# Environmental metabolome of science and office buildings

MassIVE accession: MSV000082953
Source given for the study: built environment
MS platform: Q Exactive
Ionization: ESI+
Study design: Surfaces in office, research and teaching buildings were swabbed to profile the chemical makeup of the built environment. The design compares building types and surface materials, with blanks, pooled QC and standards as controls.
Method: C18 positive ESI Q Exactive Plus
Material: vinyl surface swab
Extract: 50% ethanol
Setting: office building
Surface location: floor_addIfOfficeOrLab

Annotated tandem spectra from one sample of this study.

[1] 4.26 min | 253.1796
strong (>30%): 109.1011 [C8H13+] 147.1166 [C11H15+] 123.0439 [C7H7O2+] 153.1271 [C10H17O+] 125.0960 [C8H13O+] 95.0491 [C6H7O+] 71.0491 [C4H7O+] 107.0854 [C8H11+] 235.1689 [C15H23O2+ (loss of H2O)] 127.1116 [C8H15O+] 235.1325 155.1064 [C9H15O2+ (loss of C6H10O)] 119.0854 [C9H11+] 121.1011 [C9H13+] 189.1275 [C13H17O+ (loss of C2H8O2)] 217.1582 [C15H21O+ (loss of 2 H2O)] 135.1167 [C10H15+] 145.1010
Which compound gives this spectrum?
The ion is C15H25O3+. Confidence 1.00.

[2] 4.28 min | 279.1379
strong (>30%): 279.1373 [precursor]
medium (5-30%): 223.0752 [C15H11O2+ (loss of C4H8)] 237.0907 [C16H13O2+ (loss of C3H6)] 261.1270 [C19H17O+ (loss of H2O)] 251.1064 [C17H15O2+ (loss of C2H4)] 211.0751 [C14H11O2+ (loss of C5H8)] 225.0907 [C15H13O2+ (loss of C4H6)] 199.0752 [C13H11O2+ (loss of C6H8)] 149.0232 197.0597 [C13H9O2+ (loss of C6H10)] 238.0967
weak (<5%): 81.0698 [C6H9+] 233.0962 [C17H13O+ (loss of C2H6O)] 233.1330 [C18H17+ (loss of CH2O2)] 99.0440 [C5H7O2+] 219.0805 [C16H11O+ (loss of C3H8O)] 250.0983 [C17H14O2+•] 109.0647 [C7H9O+]
What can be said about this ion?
The ion is C19H19O2+. Confidence 1.00.

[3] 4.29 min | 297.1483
strong (>30%): 297.1474 [precursor] 279.1375 [C19H19O2+ (loss of H2O)] 237.0907 [C16H13O2+ (loss of C3H8O)] 99.0804 [C6H11O+] 211.0751 [C14H11O2+ (loss of C5H10O)] 223.0751 [C15H11O2+ (loss of C4H10O)]
medium (5-30%): 199.0752 [C13H11O2+ (loss of C6H10O)] 213.0907 [C14H13O2+ (loss of C5H8O)] 251.1062 [C17H15O2+ (loss of C2H6O)] 81.0698 [C6H9+] 261.1267 [C19H17O+ (loss of 2 H2O)] 210.1203 225.0907 [C15H13O2+ (loss of C4H8O)] 238.0951 280.1409 197.0594 [C13H9O2+] 219.0805 [C16H11O+ (loss of C3H10O2)] 250.0989
Which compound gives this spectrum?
The ion is C19H21O3+. Confidence 1.00.

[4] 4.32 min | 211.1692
strong (>30%): 99.0440 [C5H7O2+] 135.1167 [C10H15+ (loss of C3H8O2)] 175.1480 [C13H19+ (loss of 2 H2O)] 149.0596 133.1011 [C10H13+ (loss of C3H10O2)]
medium (5-30%): 105.0335 141.0909 [C8H13O2+ (loss of C5H10)] 119.0854 71.0492 [C4H7O+] 95.0855 [C7H11+] 193.1586 [C13H21O+ (loss of H2O)] 107.0854 [C8H11+] 93.0698 [C7H9+] 211.1692 [precursor] 99.0804 [C6H11O+] 81.0699 [C6H9+] 83.0854 [C6H11+] 109.1011 [C8H13+]
Best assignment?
The ion is C13H23O2+. Confidence 1.00.

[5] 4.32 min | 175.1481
strong (>30%): 175.1479 [precursor] 133.1011 [C10H13+ (loss of C3H6)] 119.0854 [C9H11+ (loss of C4H8)]
medium (5-30%): 105.0699 [C8H9+ (loss of C5H10)] 81.0699 [C6H9+ (loss of C7H10)] 147.1167 [C11H15+ (loss of C2H4)] 95.0854 [C7H11+ (loss of C6H8)]
weak (<5%): 69.0699 [C5H9+] 83.0855 [C6H11+ (loss of C7H8)] 107.0855 [C8H11+ (loss of C5H8)] 134.1044 93.0698 [C7H9+ (loss of C6H10)] 87.0440 91.0540 [C7H7+ (loss of C6H12)] 111.0804 55.0545 [C4H7+] 120.0885 157.1012
Identity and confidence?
The ion is C13H19+. Confidence 1.00.
Candidates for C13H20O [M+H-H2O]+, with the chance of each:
0.12 2,5,5-trimethyl-1,3,6,7-tetrahydronaphthalen-2-ol, CC1(O)CC=C2C(=CCCC2(C)C)C1
0.03 CC1=CC2=CC(O)CC(C)(C)C2CC1 (in silico)
0.85 other

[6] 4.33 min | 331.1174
strong (>30%): 331.1173 [precursor]
medium (5-30%): 89.0597 [C4H9O2+] 209.1170 211.0753 [C14H11O2+] 149.0597 [C9H9O2+] 137.0596 [C8H9O2+] 271.0964 [C16H15O4+ (loss of C2H4O2)] 295.1905 183.0804 [C13H11O+] 299.0910 [C17H15O5+ (loss of CH4O)]
weak (<5%): 243.1010 [C15H15O3+ (loss of C3H4O3)] 145.1221 239.0698 [C15H11O3+ (loss of C3H8O3)] 225.0906 [C15H13O2+] 238.0624 [C15H10O3+•] 253.0857 [C16H13O3+ (loss of C2H6O3)] 228.0778 [C14H12O3+•] 315.0858 [C17H15O6+ (loss of CH4)]
What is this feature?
Ion C18H19O6+, likely [M+H]+ of C18H18O6; structure open. Confidence 0.85.

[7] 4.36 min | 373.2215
strong (>30%): 83.0855 [C6H11+] 373.2230 [precursor] 125.0960 [C8H13O+] 97.1012 [C7H13+] 175.0965 [C8H15O4+] 111.0804 [C7H11O+] 55.0545 [C4H7+] 189.1121 [C9H17O4+]
medium (5-30%): 245.1380 [C12H21O5+] 129.0909 [C7H13O2+] 69.0699 [C5H9+] 107.0855 [C8H11+] 157.0859 [C8H13O3+] 79.0542 [C6H7+] 93.0698 [C7H9+] 67.0543 [C5H7+] 143.1066 [C8H15O2+] 81.0698 [C6H9+]
Annotation?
Best ion formula, uncertain: C19H33O7+. Confidence 0.88.

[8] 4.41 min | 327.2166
strong (>30%): 137.0596 [C8H9O2+] 163.0752 [C10H11O2+] 163.1115 [C11H15O+] 249.1846 [C16H25O2+ (loss of C2H6O3)] 133.0647 [C9H9O+]
medium (5-30%): 155.1064 [C9H15O2+] 127.1116 [C8H15O+] 295.1326 151.0752 [C9H11O2+] 291.1953 [C18H27O3+ (loss of 2 H2O)] 277.0856 131.0490 [C9H7O+] 71.0492 [C4H7O+] 95.0855 [C7H11+] 93.0698 [C7H9+] 99.0440 [C5H7O2+] 97.0646 [C6H9O+] 121.1012 [C9H13+]
Annotation?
The ion is C18H31O5+. Confidence 0.93.
